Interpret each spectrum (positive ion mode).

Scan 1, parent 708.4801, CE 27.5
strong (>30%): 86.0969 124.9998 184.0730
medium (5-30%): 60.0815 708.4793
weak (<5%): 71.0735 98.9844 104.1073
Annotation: Ion formula C36H71NO10P+; adduct and structure open. Likely class: Glycerophospholipids. Confidence 0.97.
Peaks: 708.4793 C36H71NO10P+ (precursor); 184.0730 C5H15NO4P+; 124.9998 C2H6O4P+; 86.0969 C5H12N+; 60.0815 C3H10N+

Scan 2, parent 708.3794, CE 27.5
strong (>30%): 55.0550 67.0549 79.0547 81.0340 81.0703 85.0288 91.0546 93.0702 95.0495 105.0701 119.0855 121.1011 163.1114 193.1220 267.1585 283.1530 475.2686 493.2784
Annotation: Likely formula C33H54O15 ([M+NH4]+, ion C33H58NO15+). Confidence 0.91.
Peaks: 283.1530 C15H23O5+; 267.1585 C15H23O4+; 193.1220 C12H17O2+; 163.1114 C11H15O+; 121.1011 C9H13+; 119.0855 C9H11+; 105.0701 C8H9+; 95.0495 C6H7O+; 93.0702 C7H9+; 91.0546 C7H7+; 85.0288 C4H5O2+; 81.0703 C6H9+; 81.0340 C5H5O+; 79.0547 C6H7+; 67.0549 C5H7+; 55.0550 C4H7+

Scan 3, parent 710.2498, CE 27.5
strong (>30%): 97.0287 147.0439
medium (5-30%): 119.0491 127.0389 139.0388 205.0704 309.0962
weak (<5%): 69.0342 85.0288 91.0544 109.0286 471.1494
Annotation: Likely formula C29H40O19 ([M+NH4]+, ion C29H44NO19+). Confidence 0.80.
Peaks: 471.1494 C21H27O12+; 309.0962 C15H17O7+; 205.0704 C8H13O6+; 147.0439 C9H7O2+; 139.0388 C7H7O3+; 127.0389 C6H7O3+; 119.0491 C8H7O+; 97.0287 C5H5O2+; 69.0342 C4H5O+

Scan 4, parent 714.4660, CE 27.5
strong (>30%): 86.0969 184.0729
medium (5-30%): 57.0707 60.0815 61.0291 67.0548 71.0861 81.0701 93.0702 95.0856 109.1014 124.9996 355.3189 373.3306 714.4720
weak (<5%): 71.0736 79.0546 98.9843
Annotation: Ion formula C38H69NO9P+; adduct and structure open. Likely class: Glycerophospholipids. Confidence 0.90.
Peaks: 714.4720 C38H69NO9P+ (precursor); 373.3306 C22H45O4+; 184.0729 C5H15NO4P+; 124.9996 C2H6O4P+; 109.1014 C8H13+; 95.0856 C7H11+; 93.0702 C7H9+; 86.0969 C5H12N+; 81.0701 C6H9+; 71.0861 C5H11+; 67.0548 C5H7+; 61.0291 C2H5O2+; 60.0815 C3H10N+; 57.0707 C4H9+

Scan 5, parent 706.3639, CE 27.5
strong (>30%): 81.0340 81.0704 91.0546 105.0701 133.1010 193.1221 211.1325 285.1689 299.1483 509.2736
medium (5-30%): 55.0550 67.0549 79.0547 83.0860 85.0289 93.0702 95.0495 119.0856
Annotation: Likely formula C33H52O15 ([M+NH4]+, ion C33H56NO15+). Confidence 0.98.
Peaks: 509.2736 C27H41O9+; 299.1483 C15H23O6+; 285.1689 C15H25O5+; 211.1325 C12H19O3+; 193.1221 C12H17O2+; 133.1010 C10H13+; 119.0856 C9H11+; 105.0701 C8H9+; 95.0495 C6H7O+; 93.0702 C7H9+; 91.0546 C7H7+; 85.0289 C4H5O2+; 83.0860 C6H11+; 81.0704 C6H9+; 81.0340 C5H5O+; 79.0547 C6H7+; 67.0549 C5H7+; 55.0550 C4H7+

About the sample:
Organism listed for the study: Cercis glabra
MS platform: Q Exactive
Data set: Reference metabolome of Cercis glabra, several tissues, redundant spectra removed
